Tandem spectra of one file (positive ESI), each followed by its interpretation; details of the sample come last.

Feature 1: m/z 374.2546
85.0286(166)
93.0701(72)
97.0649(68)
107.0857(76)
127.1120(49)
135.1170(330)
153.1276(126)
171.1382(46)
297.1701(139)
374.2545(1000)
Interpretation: Lipid: CAR 12:1;O2 (C19H35NO6, [M+H]+). RT 159 s.
Fragment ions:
- 85.0286 C4H5O2+
- 93.0701 C7H9+
- 97.0649 C6H9O+
- 107.0857 C8H11+
- 127.1120 C8H15O+
- 135.1170 C10H15+
- 153.1276 C10H17O+
- 171.1382 C10H19O2+
- 297.1701 C16H25O5+ (C3H11NO lost)
- 374.2545 C19H36NO6+ (precursor)

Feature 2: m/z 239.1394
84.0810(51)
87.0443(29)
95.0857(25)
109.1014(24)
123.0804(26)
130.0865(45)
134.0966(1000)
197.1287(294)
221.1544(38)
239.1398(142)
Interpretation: Ion formula C12H19N2O3+; adduct and structure open. Likely class: Carboxylic acids and derivatives. Confidence 0.99. RT 157 s.
Fragment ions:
- 84.0810 C5H10N+ (C7H9NO3 lost)
- 130.0865 C6H12NO2+ (C6H7NO lost)
- 134.0966 C9H12N+ (C3H7NO3 lost)
- 197.1287 C10H17N2O2+ (C2H2O lost)
- 239.1398 C12H19N2O3+ (precursor)

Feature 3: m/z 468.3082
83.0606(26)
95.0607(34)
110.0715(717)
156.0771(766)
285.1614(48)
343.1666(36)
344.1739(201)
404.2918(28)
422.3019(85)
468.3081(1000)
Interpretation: Ion C24H42N3O6+, likely [M+H]+ of C24H41N3O6; structure open. Likely class: Carboxylic acids and derivatives. Confidence 0.95. RT 156 s.
Fragment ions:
- 95.0607 C5H7N2+
- 110.0715 C5H8N3+
- 156.0771 C6H10N3O2+
- 422.3019 C23H40N3O4+ (CH2O2 lost)
- 468.3081 C24H42N3O6+ (precursor)

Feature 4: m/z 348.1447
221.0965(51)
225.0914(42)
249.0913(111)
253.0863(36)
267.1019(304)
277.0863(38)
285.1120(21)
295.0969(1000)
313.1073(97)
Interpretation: Ion formula C18H22NO6+; adduct and structure open. Confidence 0.99. RT 160 s.
Fragment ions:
- 221.0965 C16H13O+ (C2H9NO5 lost)
- 225.0914 C15H13O2+ (C3H9NO4 lost)
- 249.0913 C17H13O2+ (CH9NO4 lost)
- 267.1019 C17H15O3+ (CH7NO3 lost)
- 295.0969 C18H15O4+ (2 H2O + NH3 lost)
- 313.1073 C18H17O5+ (H2O + NH3 lost)

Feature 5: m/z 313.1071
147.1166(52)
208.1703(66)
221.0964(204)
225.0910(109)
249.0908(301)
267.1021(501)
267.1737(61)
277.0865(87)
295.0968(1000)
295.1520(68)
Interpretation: Ion C18H17O5+, likely [M+H]+ of C18H16O5; structure open. Confidence 0.86. RT 162 s.
Fragment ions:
- 221.0964 C16H13O+ (C2H4O4 lost)
- 225.0910 C15H13O2+ (C3H4O3 lost)
- 249.0908 C17H13O2+ (CH2O2 + H2O lost)
- 267.1021 C17H15O3+ (CH2O2 lost)
- 277.0865 C18H13O3+ (2 H2O lost)
- 295.0968 C18H15O4+ (H2O lost)

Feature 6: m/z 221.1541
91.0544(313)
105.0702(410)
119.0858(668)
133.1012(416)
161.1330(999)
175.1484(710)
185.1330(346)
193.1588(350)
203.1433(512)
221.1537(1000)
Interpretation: Ion formula C14H21O2+; adduct and structure open. Confidence 1.00. RT 157 s.
Fragment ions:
- 91.0544 C7H7+ (C7H14O2 lost)
- 105.0702 C8H9+ (C6H12O2 lost)
- 119.0858 C9H11+ (C5H10O2 lost)
- 133.1012 C10H13+ (C4H8O2 lost)
- 161.1330 C12H17+ (C2H4O2 lost)
- 175.1484 C13H19+ (CH2O2 lost)
- 185.1330 C14H17+ (2 H2O lost)
- 193.1588 C13H21O+ (CO lost)
- 203.1433 C14H19O+ (H2O lost)
- 221.1537 C14H21O2+ (precursor)

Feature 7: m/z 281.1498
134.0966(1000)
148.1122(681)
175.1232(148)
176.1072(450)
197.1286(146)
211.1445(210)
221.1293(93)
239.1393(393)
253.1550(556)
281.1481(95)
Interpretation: Ion C14H21N2O4+, likely [M+H]+ of C14H20N2O4; structure open. Likely class: Carboxylic acids and derivatives. Confidence 0.72. RT 160 s.
Ranked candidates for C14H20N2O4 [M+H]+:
- 0.14 CC(=O)NC(CCCCn1c(C)ccc1C=O)C(=O)O (in silico)
- 0.09 CC(=O)NC1C=CC(CCC(NC(C)=O)C(=O)O)C=C1
- 0.04 CC(=O)NC(CCCCn1cccc1C(C)=O)C(=O)O (in silico)
- 0.73 none of these
Fragment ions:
- 134.0966 C9H12N+ (C5H9NO4 lost)
- 148.1122 C10H14N+ (C4H7NO4 lost)
- 175.1232 C11H15N2+ (C3H6O4 lost)
- 176.1072 C11H14NO+ (C3H7NO3 lost)
- 197.1286 C10H17N2O2+ (C4H4O2 lost)
- 211.1445 C11H19N2O2+ (C3H2O2 lost)
- 221.1293 C12H17N2O2+ (C2H4O2 lost)
- 239.1393 C12H19N2O3+ (C2H2O lost)
- 253.1550 C13H21N2O3+ (CO lost)
- 281.1481 C14H21N2O4+ (precursor)

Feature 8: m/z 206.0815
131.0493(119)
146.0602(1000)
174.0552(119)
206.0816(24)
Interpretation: Ion C11H12NO3+, likely [M+H]+ of C11H11NO3; structure open. Confidence 0.88. RT 162 s.
Fragment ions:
- 131.0493 C9H7O+ (C2H5NO2 lost)
- 146.0602 C9H8NO+ (C2H4O2 lost)
- 174.0552 C10H8NO2+ (CH4O lost)
- 206.0816 C11H12NO3+ (precursor)

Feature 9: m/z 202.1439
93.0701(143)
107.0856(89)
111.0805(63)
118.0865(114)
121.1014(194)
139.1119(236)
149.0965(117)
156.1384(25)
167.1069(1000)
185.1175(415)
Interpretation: Ion formula C10H20NO3+; adduct and structure open. Likely class: Lactones. Confidence 1.00. RT 158 s.
Fragment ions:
- 93.0701 C7H9+ (C3H11NO3 lost)
- 107.0856 C8H11+ (C2H9NO3 lost)
- 111.0805 C7H11O+ (C3H9NO2 lost)
- 121.1014 C9H13+ (CH7NO3 lost)
- 139.1119 C9H15O+ (CH5NO2 lost)
- 149.0965 C10H13O+ (2 H2O + NH3 lost)
- 167.1069 C10H15O2+ (H2O + NH3 lost)
- 185.1175 C10H17O3+ (NH3 lost)

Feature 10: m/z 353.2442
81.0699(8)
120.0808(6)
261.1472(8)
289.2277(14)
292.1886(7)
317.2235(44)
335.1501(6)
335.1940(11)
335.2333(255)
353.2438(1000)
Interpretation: Ion C19H33N2O4+, likely [M+H]+ of C19H32N2O4; structure open. Likely class: Fatty Acyls. Confidence 0.92. RT 160 s.
Fragment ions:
- 289.2277 C18H29N2O+ (CH2O2 + H2O lost)
- 317.2235 C19H29N2O2+ (2 H2O lost)
- 335.2333 C19H31N2O3+ (H2O lost)
- 353.2438 C19H33N2O4+ (precursor)

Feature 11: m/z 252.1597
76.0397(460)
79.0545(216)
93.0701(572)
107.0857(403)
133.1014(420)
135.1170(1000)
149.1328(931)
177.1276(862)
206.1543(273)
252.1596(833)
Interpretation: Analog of *N=CC(=O)O with * = one 8:1 acyl chain; mass difference +54.0470, +C4H6. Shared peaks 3, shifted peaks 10. Ion C14H22NO3+, neutral C14H21NO3. The formula is firmer than the structure. RT 157 s.
Fragment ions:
- 76.0397 C2H6NO2+ (C12H16O lost)
- 79.0545 C6H7+ (C8H15NO3 lost)
- 93.0701 C7H9+ (C7H13NO3 lost)
- 107.0857 C8H11+ (C6H11NO3 lost)
- 133.1014 C10H13+ (C4H9NO3 lost)
- 135.1170 C10H15+ (C4H7NO3 lost)
- 149.1328 C11H17+ (C3H5NO3 lost)
- 177.1276 C12H17O+ (C2H5NO2 lost)
- 206.1543 C13H20NO+ (CH2O2 lost)
- 252.1596 C14H22NO3+ (precursor)

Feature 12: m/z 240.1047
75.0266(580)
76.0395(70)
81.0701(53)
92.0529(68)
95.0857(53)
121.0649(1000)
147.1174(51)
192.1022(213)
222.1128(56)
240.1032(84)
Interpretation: Ion C12H18NO2S+, likely [M+H]+ of C12H17NO2S; structure open. Likely class: Phenols. Confidence 0.90. RT 161 s.
Fragment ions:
- 75.0266 C3H7S+ (C9H11NO2 lost)
- 76.0395 C2H6NO2+ (C10H12S lost)
- 81.0701 C6H9+ (C6H9NO2S lost)
- 92.0529 C3H10NS+ (C9H8O2 lost)
- 95.0857 C7H11+ (C5H7NO2S lost)
- 121.0649 C8H9O+ (C4H9NOS lost)
- 147.1174 C11H15+ (CH3NO2S lost)
- 192.1022 C11H14NO2+ (CH4S lost)
- 240.1032 C12H18NO2S+ (precursor)

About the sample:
Source: Mus musculus
Mass spectrometer: Q Exactive
Study design: Fecal metabolomics of mice on normal chow or high-fat diet, given a bile salt hydrolase (BSH) treatment, an inactive BSH control, or a vehicle. The design tests how BSH activity and diet change the fecal metabolome.
Preparation in this study: Fecal extracts analysed by untargeted LC-MS/MS on a Q Exactive.
Material: feces
Medium: normal chow diet
Treatment: BSH active (BSH+)
Data set: BSH diet mouse fecal QE
Keywords: bile, bile salt hydrolase, diet, fecal
Accession: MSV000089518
